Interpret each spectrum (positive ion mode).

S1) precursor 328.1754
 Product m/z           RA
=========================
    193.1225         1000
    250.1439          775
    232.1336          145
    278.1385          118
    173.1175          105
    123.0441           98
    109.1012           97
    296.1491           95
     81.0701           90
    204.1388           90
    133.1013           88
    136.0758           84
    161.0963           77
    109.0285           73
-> Composition C16H26NO6+; not identified further. Confidence 0.99. Eluted at 581 s.
Peaks: 81.0701: C6H9+; 109.0285: C6H5O2+; 109.1012: C8H13+; 123.0441: C7H7O2+; 133.1013: C10H13+; 136.0758: C8H10NO+; 161.0963: C11H13O+; 173.1175: C9H17O3+; 193.1225: C12H17O2+; 204.1388: C13H18NO+; 232.1336: C14H18NO2+ (loss of C2H8O4); 250.1439: C14H20NO3+ (loss of C2H6O3); 278.1385: C15H20NO4+ (loss of CH6O2); 296.1491: C15H22NO5+ (loss of CH4O)

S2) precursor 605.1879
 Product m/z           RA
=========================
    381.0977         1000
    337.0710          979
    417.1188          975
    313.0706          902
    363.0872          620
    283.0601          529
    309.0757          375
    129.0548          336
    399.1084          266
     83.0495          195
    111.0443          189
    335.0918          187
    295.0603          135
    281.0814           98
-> C29H33O14+; most likely C29H32O14 as [M+H]+. No structure assigned. Class: Flavonoids. Confidence 1.00. Eluted at 565 s.
Peaks: 83.0495: C5H7O+; 111.0443: C6H7O2+; 129.0548: C6H9O3+; 281.0814: C17H13O4+; 283.0601: C16H11O5+; 295.0603: C17H11O5+; 309.0757: C18H13O5+; 313.0706: C17H13O6+; 335.0918: C20H15O5+; 337.0710: C19H13O6+; 363.0872: C21H15O6+; 381.0977: C21H17O7+; 399.1084: C21H19O8+; 417.1188: C21H21O9+

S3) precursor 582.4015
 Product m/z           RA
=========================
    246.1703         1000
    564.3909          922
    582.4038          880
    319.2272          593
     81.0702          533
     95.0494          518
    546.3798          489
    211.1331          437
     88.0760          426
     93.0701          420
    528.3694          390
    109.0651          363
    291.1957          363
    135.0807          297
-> Composition C32H56NO8+; not identified further. Confidence 0.94. Eluted at 565 s.
Peaks: 81.0702: C6H9+; 88.0760: C4H10NO+; 93.0701: C7H9+; 95.0494: C6H7O+; 109.0651: C7H9O+; 135.0807: C9H11O+; 211.1331: C12H19O3+; 246.1703: C12H24NO4+; 291.1957: C18H27O3+; 319.2272: C20H31O3+; 528.3694: C32H50NO5+ (loss of 3 H2O); 546.3798: C32H52NO6+ (loss of 2 H2O); 564.3909: C32H54NO7+ (loss of H2O); 582.4038: C32H56NO8+ precursor

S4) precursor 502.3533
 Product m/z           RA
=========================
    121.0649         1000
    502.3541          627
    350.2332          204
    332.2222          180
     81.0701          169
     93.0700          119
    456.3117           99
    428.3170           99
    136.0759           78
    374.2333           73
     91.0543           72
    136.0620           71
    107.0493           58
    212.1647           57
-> Composition C30H48NO5+; not identified further. Confidence 0.99. Eluted at 586 s.
Peaks: 81.0701: C6H9+; 91.0543: C7H7+; 93.0700: C7H9+; 107.0493: C7H7O+; 121.0649: C8H9O+; 136.0759: C8H10NO+; 212.1647: C12H22NO2+; 332.2222: C20H30NO3+; 350.2332: C20H32NO4+; 374.2333: C22H32NO4+; 428.3170: C27H42NO3+ (loss of C3H6O2); 456.3117: C28H42NO4+ (loss of C2H6O); 502.3541: C30H48NO5+ precursor

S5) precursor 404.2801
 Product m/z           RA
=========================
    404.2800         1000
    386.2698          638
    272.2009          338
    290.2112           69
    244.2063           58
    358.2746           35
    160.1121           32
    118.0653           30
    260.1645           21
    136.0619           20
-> Composition C24H38NO4+; not identified further. Confidence 0.99. Eluted at 590 s.
Peaks: 118.0653: C8H8N+; 160.1121: C11H14N+; 244.2063: C17H26N+; 272.2009: C18H26NO+; 290.2112: C18H28NO2+; 358.2746: C23H36NO2+ (loss of CH2O2); 386.2698: C24H36NO3+ (loss of H2O); 404.2800: C24H38NO4+ precursor

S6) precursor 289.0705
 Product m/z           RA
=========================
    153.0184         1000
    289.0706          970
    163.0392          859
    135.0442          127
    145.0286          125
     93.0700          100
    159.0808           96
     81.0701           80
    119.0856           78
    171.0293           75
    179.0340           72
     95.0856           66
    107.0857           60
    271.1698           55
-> C15H13O6+; most likely C15H12O6 as [M+H]+. No structure assigned. Confidence 1.00. Eluted at 570 s.
Ranked candidates for C15H12O6 [M+H]+: 0.08 Eriodictyol, O=C1CC(c2ccc(O)c(O)c2)Oc2cc(O)cc(O)c21; 0.05 2',3,4,4',6'-pentahydroxychalcone, O=C(C=Cc1ccc(O)c(O)c1)c1c(O)cc(O)cc1O; 0.87 not listed
Peaks: 93.0700: C7H9+; 135.0442: C8H7O2+; 145.0286: C9H5O2+; 153.0184: C7H5O4+; 159.0808: C11H11O+; 163.0392: C9H7O3+; 171.0293: C7H7O5+; 179.0340: C9H7O4+; 289.0706: C15H13O6+ precursor

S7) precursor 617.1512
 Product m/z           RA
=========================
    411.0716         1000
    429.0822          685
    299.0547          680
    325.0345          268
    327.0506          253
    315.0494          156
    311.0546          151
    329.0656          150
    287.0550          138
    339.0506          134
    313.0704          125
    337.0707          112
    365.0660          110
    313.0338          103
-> C29H29O15+; most likely C29H28O15 as [M+H]+. No structure assigned. Confidence 0.96. Eluted at 568 s.
Peaks: 287.0550: C15H11O6+; 299.0547: C16H11O6+; 311.0546: C17H11O6+; 313.0338: C16H9O7+; 313.0704: C17H13O6+; 315.0494: C16H11O7+; 325.0345: C17H9O7+; 327.0506: C17H11O7+; 329.0656: C17H13O7+; 337.0707: C19H13O6+; 339.0506: C18H11O7+; 365.0660: C20H13O7+; 411.0716: C21H15O9+; 429.0822: C21H17O10+

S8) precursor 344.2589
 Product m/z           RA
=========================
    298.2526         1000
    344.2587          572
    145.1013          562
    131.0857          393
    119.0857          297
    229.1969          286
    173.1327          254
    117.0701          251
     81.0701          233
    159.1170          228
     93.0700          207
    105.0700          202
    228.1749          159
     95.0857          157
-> Composition C22H34NO2+; not identified further. Confidence 1.00. Eluted at 574 s.
Peaks: 81.0701: C6H9+; 93.0700: C7H9+; 95.0857: C7H11+; 105.0700: C8H9+; 117.0701: C9H9+; 119.0857: C9H11+; 131.0857: C10H11+; 145.1013: C11H13+; 159.1170: C12H15+; 173.1327: C13H17+; 228.1749: C16H22N+; 298.2526: C21H32N+ (loss of CH2O2); 344.2587: C22H34NO2+ precursor

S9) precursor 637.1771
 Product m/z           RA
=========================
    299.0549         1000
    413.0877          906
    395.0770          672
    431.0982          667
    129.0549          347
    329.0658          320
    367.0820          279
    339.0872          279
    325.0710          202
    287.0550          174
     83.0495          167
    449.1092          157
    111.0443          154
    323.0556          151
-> C29H33O16+; most likely C29H32O16 as [M+H]+. No structure assigned. Confidence 0.98. Eluted at 549 s.
Peaks: 83.0495: C5H7O+; 111.0443: C6H7O2+; 129.0549: C6H9O3+; 287.0550: C15H11O6+; 299.0549: C16H11O6+; 323.0556: C18H11O6+; 325.0710: C18H13O6+; 329.0658: C17H13O7+; 339.0872: C19H15O6+; 367.0820: C20H15O7+; 395.0770: C21H15O8+; 413.0877: C21H17O9+; 431.0982: C21H19O10+; 449.1092: C21H21O11+

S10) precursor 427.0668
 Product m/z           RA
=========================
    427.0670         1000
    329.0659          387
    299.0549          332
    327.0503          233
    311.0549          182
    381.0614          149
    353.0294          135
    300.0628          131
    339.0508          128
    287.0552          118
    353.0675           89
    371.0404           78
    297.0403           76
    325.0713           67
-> Composition C21H15O10+; not identified further. Confidence 1.00. Eluted at 553 s.
Peaks: 287.0552: C15H11O6+; 297.0403: C16H9O6+; 299.0549: C16H11O6+; 300.0628: C16H12O6+•; 311.0549: C17H11O6+; 325.0713: C18H13O6+; 327.0503: C17H11O7+; 329.0659: C17H13O7+ (loss of C4H2O3); 339.0508: C18H11O7+ (loss of C3H4O3); 353.0675: C19H13O7+ (loss of C2H2O3); 371.0404: C18H11O9+ (loss of C3H4O); 381.0614: C20H13O8+ (loss of CH2O2); 427.0670: C21H15O10+ precursor

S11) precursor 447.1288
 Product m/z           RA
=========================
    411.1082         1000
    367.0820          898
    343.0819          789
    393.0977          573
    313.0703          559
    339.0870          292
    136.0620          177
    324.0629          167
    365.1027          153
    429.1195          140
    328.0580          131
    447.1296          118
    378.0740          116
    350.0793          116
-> Composition C22H23O10+; not identified further. Class: Flavonoids. Confidence 1.00. Eluted at 546 s.
Peaks: 313.0703: C17H13O6+; 324.0629: C18H12O6+•; 328.0580: C17H12O7+•; 339.0870: C19H15O6+; 343.0819: C18H15O7+; 350.0793: C20H14O6+•; 365.1027: C21H17O6+ (loss of CH6O4); 367.0820: C20H15O7+ (loss of C2H8O3); 378.0740: C21H14O7+•; 393.0977: C22H17O7+ (loss of 3 H2O); 411.1082: C22H19O8+ (loss of 2 H2O); 429.1195: C22H21O9+ (loss of H2O); 447.1296: C22H23O10+ precursor

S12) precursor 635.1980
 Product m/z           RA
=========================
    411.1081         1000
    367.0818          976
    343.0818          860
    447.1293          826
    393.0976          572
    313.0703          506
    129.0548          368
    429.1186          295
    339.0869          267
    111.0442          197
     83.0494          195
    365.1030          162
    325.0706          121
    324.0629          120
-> C30H35O15+; most likely C30H34O15 as [M+H]+. No structure assigned. Confidence 1.00. Eluted at 567 s.
Peaks: 83.0494: C5H7O+; 111.0442: C6H7O2+; 129.0548: C6H9O3+; 313.0703: C17H13O6+; 324.0629: C18H12O6+•; 325.0706: C18H13O6+; 339.0869: C19H15O6+; 343.0818: C18H15O7+; 365.1030: C21H17O6+; 367.0818: C20H15O7+; 393.0976: C22H17O7+; 411.1081: C22H19O8+; 429.1186: C22H21O9+; 447.1293: C22H23O10+

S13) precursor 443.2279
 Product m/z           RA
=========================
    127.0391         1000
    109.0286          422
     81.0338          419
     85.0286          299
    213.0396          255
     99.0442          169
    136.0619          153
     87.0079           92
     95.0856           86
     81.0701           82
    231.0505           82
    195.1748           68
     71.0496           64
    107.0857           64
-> Composition C22H35O9+; not identified further. Confidence 0.95. Eluted at 588 s.
Peaks: 71.0496: C4H7O+; 81.0338: C5H5O+; 81.0701: C6H9+; 85.0286: C4H5O2+; 87.0079: C3H3O3+; 95.0856: C7H11+; 99.0442: C5H7O2+; 107.0857: C8H11+; 109.0286: C6H5O2+; 127.0391: C6H7O3+; 195.1748: C13H23O+; 213.0396: C9H9O6+; 231.0505: C9H11O7+

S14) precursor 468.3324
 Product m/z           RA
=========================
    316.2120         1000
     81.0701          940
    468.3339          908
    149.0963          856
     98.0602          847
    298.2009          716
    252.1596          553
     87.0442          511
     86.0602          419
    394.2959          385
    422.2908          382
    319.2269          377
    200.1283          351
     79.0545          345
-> Composition C26H46NO6+; not identified further. Confidence 0.90. Eluted at 572 s.
Peaks: 79.0545: C6H7+; 81.0701: C6H9+; 86.0602: C4H8NO+; 87.0442: C4H7O2+; 98.0602: C5H8NO+; 149.0963: C10H13O+; 200.1283: C10H18NO3+; 252.1596: C14H22NO3+; 298.2009: C16H28NO4+; 316.2120: C16H30NO5+; 319.2269: C20H31O3+; 394.2959: C23H40NO4+ (loss of C3H6O2); 422.2908: C24H40NO5+ (loss of C2H6O); 468.3339: C26H46NO6+ precursor

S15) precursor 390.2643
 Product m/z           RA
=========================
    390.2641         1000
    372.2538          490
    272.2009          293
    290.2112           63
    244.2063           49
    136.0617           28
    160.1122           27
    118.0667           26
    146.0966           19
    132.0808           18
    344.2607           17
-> C23H36NO4+; most likely C23H35NO4 as [M+H]+. No structure assigned. Confidence 0.82. Eluted at 578 s.
Peaks: 160.1122: C11H14N+; 244.2063: C17H26N+; 272.2009: C18H26NO+; 290.2112: C18H28NO2+; 372.2538: C23H34NO3+ (loss of H2O); 390.2641: C23H36NO4+ precursor

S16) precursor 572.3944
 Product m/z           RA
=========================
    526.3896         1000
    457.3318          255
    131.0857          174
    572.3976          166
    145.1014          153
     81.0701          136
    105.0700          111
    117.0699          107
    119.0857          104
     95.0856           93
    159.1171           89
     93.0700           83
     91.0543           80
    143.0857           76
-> Composition C34H54NO6+; not identified further. Confidence 0.93. Eluted at 578 s.
Peaks: 81.0701: C6H9+; 91.0543: C7H7+; 93.0700: C7H9+; 95.0856: C7H11+; 105.0700: C8H9+; 117.0699: C9H9+; 119.0857: C9H11+; 131.0857: C10H11+; 143.0857: C11H11+; 145.1014: C11H13+; 159.1171: C12H15+; 457.3318: C29H45O4+; 526.3896: C33H52NO4+ (loss of CH2O2); 572.3976: C34H54NO6+ precursor

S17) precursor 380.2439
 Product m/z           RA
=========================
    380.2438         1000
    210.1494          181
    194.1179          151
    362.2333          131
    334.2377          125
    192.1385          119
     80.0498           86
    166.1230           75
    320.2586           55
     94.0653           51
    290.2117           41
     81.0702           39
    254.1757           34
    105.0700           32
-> Composition C21H34NO5+; not identified further. Confidence 0.99. Eluted at 550 s.
Peaks: 80.0498: C5H6N+; 81.0702: C6H9+; 94.0653: C6H8N+; 105.0700: C8H9+; 166.1230: C10H16NO+; 192.1385: C12H18NO+; 194.1179: C11H16NO2+; 210.1494: C12H20NO2+; 254.1757: C14H24NO3+; 290.2117: C18H28NO2+ (loss of C3H6O3); 334.2377: C20H32NO3+ (loss of CH2O2); 362.2333: C21H32NO4+ (loss of H2O); 380.2438: C21H34NO5+ precursor

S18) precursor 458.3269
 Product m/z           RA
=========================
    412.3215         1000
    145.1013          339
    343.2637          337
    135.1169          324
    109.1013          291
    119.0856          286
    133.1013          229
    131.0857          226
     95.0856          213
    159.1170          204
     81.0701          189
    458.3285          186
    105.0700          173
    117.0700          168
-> Composition C28H44NO4+; not identified further. Confidence 0.94. Eluted at 578 s.
Peaks: 81.0701: C6H9+; 95.0856: C7H11+; 105.0700: C8H9+; 109.1013: C8H13+; 117.0700: C9H9+; 119.0856: C9H11+; 131.0857: C10H11+; 133.1013: C10H13+; 135.1169: C10H15+; 145.1013: C11H13+; 159.1170: C12H15+; 343.2637: C23H35O2+; 412.3215: C27H42NO2+ (loss of CH2O2); 458.3285: C28H44NO4+ precursor

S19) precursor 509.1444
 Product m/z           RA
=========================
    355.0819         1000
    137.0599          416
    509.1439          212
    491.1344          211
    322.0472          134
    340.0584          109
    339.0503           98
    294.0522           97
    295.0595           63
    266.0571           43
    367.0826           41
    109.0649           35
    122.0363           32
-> Composition C27H25O10+; not identified further. Confidence 0.98. Eluted at 574 s.
Peaks: 137.0599: C8H9O2+; 295.0595: C17H11O5+; 322.0472: C18H10O6+•; 339.0503: C18H11O7+; 340.0584: C18H12O7+•; 355.0819: C19H15O7+; 367.0826: C20H15O7+; 491.1344: C27H23O9+ (loss of H2O); 509.1439: C27H25O10+ precursor

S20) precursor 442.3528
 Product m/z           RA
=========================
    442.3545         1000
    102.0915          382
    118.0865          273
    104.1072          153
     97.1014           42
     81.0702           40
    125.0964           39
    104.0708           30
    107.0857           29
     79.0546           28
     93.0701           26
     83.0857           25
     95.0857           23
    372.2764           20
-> Composition C25H48NO5+; not identified further. Confidence 0.94. Eluted at 548 s.
Peaks: 79.0546: C6H7+; 81.0702: C6H9+; 83.0857: C6H11+; 93.0701: C7H9+; 95.0857: C7H11+; 97.1014: C7H13+; 102.0915: C5H12NO+; 104.0708: C4H10NO2+; 104.1072: C5H14NO+; 107.0857: C8H11+; 118.0865: C5H12NO2+; 125.0964: C8H13O+; 372.2764: C20H38NO5+ (loss of C5H10); 442.3545: C25H48NO5+ precursor

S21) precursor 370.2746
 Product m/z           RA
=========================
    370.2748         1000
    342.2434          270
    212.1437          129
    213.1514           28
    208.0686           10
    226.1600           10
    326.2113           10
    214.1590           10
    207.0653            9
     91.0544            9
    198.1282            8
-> Tentative composition C24H36NO2+. Confidence 0.84. Eluted at 581 s.
Peaks: 212.1437: C15H18N+; 213.1514: C15H19N+•; 342.2434: C22H32NO2+ (loss of C2H4); 370.2748: C24H36NO2+ precursor

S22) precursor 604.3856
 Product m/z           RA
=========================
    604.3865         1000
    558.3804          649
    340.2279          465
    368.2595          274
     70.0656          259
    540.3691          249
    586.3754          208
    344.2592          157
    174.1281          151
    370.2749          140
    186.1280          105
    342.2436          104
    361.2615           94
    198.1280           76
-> Tentative composition C34H54NO8+. Confidence 0.63. Eluted at 554 s.
Peaks: 70.0656: C4H8N+; 174.1281: C12H16N+; 186.1280: C13H16N+; 198.1280: C14H16N+; 340.2279: C22H30NO2+; 342.2436: C22H32NO2+; 344.2592: C22H34NO2+; 361.2615: C22H35NO3+•; 368.2595: C24H34NO2+; 370.2749: C24H36NO2+; 540.3691: C33H50NO5+ (loss of CH2O2 + H2O); 558.3804: C33H52NO6+ (loss of CH2O2); 586.3754: C34H52NO7+ (loss of H2O); 604.3865: C34H54NO8+ precursor

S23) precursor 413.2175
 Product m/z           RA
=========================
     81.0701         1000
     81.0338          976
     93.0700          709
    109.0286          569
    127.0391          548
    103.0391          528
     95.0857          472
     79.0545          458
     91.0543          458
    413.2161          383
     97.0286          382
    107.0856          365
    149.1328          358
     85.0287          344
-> Composition C21H33O8+; not identified further. Confidence 0.96. Eluted at 592 s.
Peaks: 79.0545: C6H7+; 81.0338: C5H5O+; 81.0701: C6H9+; 85.0287: C4H5O2+; 91.0543: C7H7+; 93.0700: C7H9+; 95.0857: C7H11+; 97.0286: C5H5O2+; 103.0391: C4H7O3+; 107.0856: C8H11+; 109.0286: C6H5O2+; 127.0391: C6H7O3+; 149.1328: C11H17+; 413.2161: C21H33O8+ precursor

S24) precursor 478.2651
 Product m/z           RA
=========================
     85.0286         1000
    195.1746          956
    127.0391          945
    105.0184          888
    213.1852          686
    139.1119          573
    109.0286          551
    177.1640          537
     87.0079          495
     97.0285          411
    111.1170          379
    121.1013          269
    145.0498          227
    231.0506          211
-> C22H40NO10+; most likely C22H36O10 as [M+NH4]+. No structure assigned. Confidence 0.97. Eluted at 588 s.
Peaks: 85.0286: C4H5O2+; 87.0079: C3H3O3+; 97.0285: C5H5O2+; 105.0184: C3H5O4+; 109.0286: C6H5O2+; 111.1170: C8H15+; 121.1013: C9H13+; 127.0391: C6H7O3+; 139.1119: C9H15O+; 145.0498: C6H9O4+; 177.1640: C13H21+; 195.1746: C13H23O+; 213.1852: C13H25O2+; 231.0506: C9H11O7+

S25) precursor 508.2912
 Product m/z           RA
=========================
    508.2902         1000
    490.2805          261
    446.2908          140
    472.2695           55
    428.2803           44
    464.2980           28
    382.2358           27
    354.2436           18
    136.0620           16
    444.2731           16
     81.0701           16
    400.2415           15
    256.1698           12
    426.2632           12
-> Tentative composition C27H42NO8+. Confidence 0.54. Eluted at 554 s.
Peaks: 81.0701: C6H9+; 256.1698: C17H22NO+; 354.2436: C23H32NO2+; 382.2358: C21H34O6+•; 426.2632: C26H36NO4+ (loss of CH6O4); 428.2803: C26H38NO4+ (loss of CH4O4); 446.2908: C26H40NO5+ (loss of CH2O3); 472.2695: C27H38NO6+ (loss of 2 H2O); 490.2805: C27H40NO7+ (loss of H2O); 508.2902: C27H42NO8+ precursor

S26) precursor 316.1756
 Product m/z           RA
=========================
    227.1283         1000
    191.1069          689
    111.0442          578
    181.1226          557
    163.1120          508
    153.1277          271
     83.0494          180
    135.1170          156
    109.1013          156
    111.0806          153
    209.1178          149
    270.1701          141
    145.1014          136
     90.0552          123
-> C15H26NO6+; most likely C15H25NO6 as [M+H]+. No structure assigned. Class: Carboxylic acids and derivatives. Confidence 0.93. Eluted at 567 s.
Peaks: 83.0494: C5H7O+; 90.0552: C3H8NO2+; 109.1013: C8H13+; 111.0442: C6H7O2+; 111.0806: C7H11O+; 135.1170: C10H15+; 145.1014: C11H13+; 153.1277: C10H17O+; 163.1120: C11H15O+; 181.1226: C11H17O2+; 191.1069: C12H15O2+; 209.1178: C12H17O3+; 227.1283: C12H19O4+ (loss of C3H7NO2); 270.1701: C14H24NO4+ (loss of CH2O2)

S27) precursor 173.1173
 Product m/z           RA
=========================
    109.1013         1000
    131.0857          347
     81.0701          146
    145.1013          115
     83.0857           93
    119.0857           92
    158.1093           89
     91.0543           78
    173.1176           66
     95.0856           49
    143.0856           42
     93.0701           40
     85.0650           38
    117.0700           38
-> Composition C9H17O3+; not identified further. Confidence 1.00. Eluted at 581 s.
Peaks: 81.0701: C6H9+ (loss of C3H8O3); 83.0857: C6H11+ (loss of C3H6O3); 91.0543: C7H7+ (loss of C2H10O3); 95.0856: C7H11+ (loss of C2H6O3); 109.1013: C8H13+ (loss of CH2O2 + H2O); 119.0857: C9H11+ (loss of 3 H2O); 173.1176: C9H17O3+ precursor

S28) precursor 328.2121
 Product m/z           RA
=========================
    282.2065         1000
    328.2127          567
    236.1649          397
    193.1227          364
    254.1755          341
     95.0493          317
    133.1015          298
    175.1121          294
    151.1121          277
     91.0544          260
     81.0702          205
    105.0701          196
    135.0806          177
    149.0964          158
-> Composition C17H30NO5+; not identified further. Confidence 0.99. Eluted at 556 s.
Peaks: 81.0702: C6H9+; 91.0544: C7H7+; 95.0493: C6H7O+; 105.0701: C8H9+; 133.1015: C10H13+; 135.0806: C9H11O+; 149.0964: C10H13O+; 151.1121: C10H15O+; 175.1121: C12H15O+; 193.1227: C12H17O2+; 236.1649: C14H22NO2+ (loss of C3H8O3); 254.1755: C14H24NO3+ (loss of C3H6O2); 282.2065: C16H28NO3+ (loss of CH2O2); 328.2127: C17H30NO5+ precursor

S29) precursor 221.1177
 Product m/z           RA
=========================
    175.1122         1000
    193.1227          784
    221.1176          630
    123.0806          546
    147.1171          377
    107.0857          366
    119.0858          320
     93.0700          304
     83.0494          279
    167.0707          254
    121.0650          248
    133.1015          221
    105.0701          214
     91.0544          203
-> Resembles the [M+H]+ spectrum of 1,2-Dihydro-alpha-santonin (CC1=C2C3OC(=O)C(C)C3CCC2(C)CCC1=O, m/z 249.1485); the precursor differs by -C2H4. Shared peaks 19, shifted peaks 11. Ion C13H17O3+, neutral C13H16O3. The scaffold is a hypothesis. Eluted at 552 s.
Peaks: 83.0494: C5H7O+; 91.0544: C7H7+; 93.0700: C7H9+; 105.0701: C8H9+; 107.0857: C8H11+; 119.0858: C9H11+; 121.0650: C8H9O+; 123.0806: C8H11O+ (loss of C5H6O2); 133.1015: C10H13+ (loss of C3H4O3); 147.1171: C11H15+ (loss of C2H2O3); 175.1122: C12H15O+ (loss of CH2O2); 193.1227: C12H17O2+ (loss of CO); 221.1176: C13H17O3+ precursor

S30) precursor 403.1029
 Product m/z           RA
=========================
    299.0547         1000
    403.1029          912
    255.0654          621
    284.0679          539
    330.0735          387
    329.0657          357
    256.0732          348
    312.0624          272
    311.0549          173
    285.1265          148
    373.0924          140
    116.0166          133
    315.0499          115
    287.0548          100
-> C20H19O9+; most likely C20H18O9 as [M+H]+. No structure assigned. Class: Flavonoids. Confidence 0.96. Eluted at 593 s.
Peaks: 255.0654: C15H11O4+; 256.0732: C15H12O4+•; 284.0679: C16H12O5+•; 287.0548: C15H11O6+; 299.0547: C16H11O6+; 311.0549: C17H11O6+ (loss of C3H8O3); 312.0624: C17H12O6+•; 315.0499: C16H11O7+ (loss of C4H8O2); 329.0657: C17H13O7+ (loss of C3H6O2); 330.0735: C17H14O7+•; 373.0924: C19H17O8+ (loss of CH2O); 403.1029: C20H19O9+ precursor

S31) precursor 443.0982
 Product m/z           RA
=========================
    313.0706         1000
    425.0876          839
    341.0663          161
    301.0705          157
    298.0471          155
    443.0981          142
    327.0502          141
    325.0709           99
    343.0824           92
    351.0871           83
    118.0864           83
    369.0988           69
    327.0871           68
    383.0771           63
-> C22H19O10+; most likely C22H18O10 as [M+H]+. No structure assigned. Class: Flavonoids. Confidence 0.96. Eluted at 555 s.
Peaks: 298.0471: C16H10O6+•; 301.0705: C16H13O6+; 313.0706: C17H13O6+; 325.0709: C18H13O6+; 327.0502: C17H11O7+; 327.0871: C18H15O6+; 341.0663: C18H13O7+; 343.0824: C18H15O7+; 351.0871: C20H15O6+ (loss of C2H4O4); 369.0988: C20H17O7+ (loss of C2H2O3); 383.0771: C20H15O8+ (loss of C2H4O2); 425.0876: C22H17O9+ (loss of H2O); 443.0981: C22H19O10+ precursor

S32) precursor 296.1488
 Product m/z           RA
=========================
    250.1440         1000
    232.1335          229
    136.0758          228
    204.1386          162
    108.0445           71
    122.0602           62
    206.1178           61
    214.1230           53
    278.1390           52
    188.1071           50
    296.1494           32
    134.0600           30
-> C15H22NO5+; most likely C15H21NO5 as [M+H]+. No structure assigned. Confidence 0.87. Eluted at 581 s.
Peaks: 108.0445: C6H6NO+; 122.0602: C7H8NO+; 136.0758: C8H10NO+; 188.1071: C12H14NO+; 204.1386: C13H18NO+ (loss of C2H4O4); 206.1178: C12H16NO2+ (loss of C3H6O3); 214.1230: C14H16NO+ (loss of CH6O4); 232.1335: C14H18NO2+ (loss of CH2O2 + H2O); 250.1440: C14H20NO3+ (loss of CH2O2); 278.1390: C15H20NO4+ (loss of H2O); 296.1494: C15H22NO5+ precursor

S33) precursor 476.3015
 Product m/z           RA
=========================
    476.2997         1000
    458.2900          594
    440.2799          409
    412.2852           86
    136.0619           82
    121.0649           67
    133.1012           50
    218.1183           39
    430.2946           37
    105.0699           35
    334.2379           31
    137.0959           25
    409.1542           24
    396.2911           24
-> Composition C27H42NO6+; not identified further. Confidence 0.97. Eluted at 574 s.
Peaks: 105.0699: C8H9+; 121.0649: C8H9O+; 133.1012: C10H13+; 137.0959: C9H13O+; 218.1183: C13H16NO2+; 334.2379: C20H32NO3+; 396.2911: C26H38NO2+ (loss of CH4O4); 412.2852: C26H38NO3+ (loss of CH2O2 + H2O); 430.2946: C26H40NO4+ (loss of CH2O2); 440.2799: C27H38NO4+ (loss of 2 H2O); 458.2900: C27H40NO5+ (loss of H2O); 476.2997: C27H42NO6+ precursor

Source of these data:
Study organism: Solanum lycopersicum
MS platform: Q Exactive
Sample metadata: method: Scherzo column, positive ESI, Q Exactive; material: soil; extract: methanol-water (1:1)
Dataset: Tomato Endophyte Positive Mode
MassIVE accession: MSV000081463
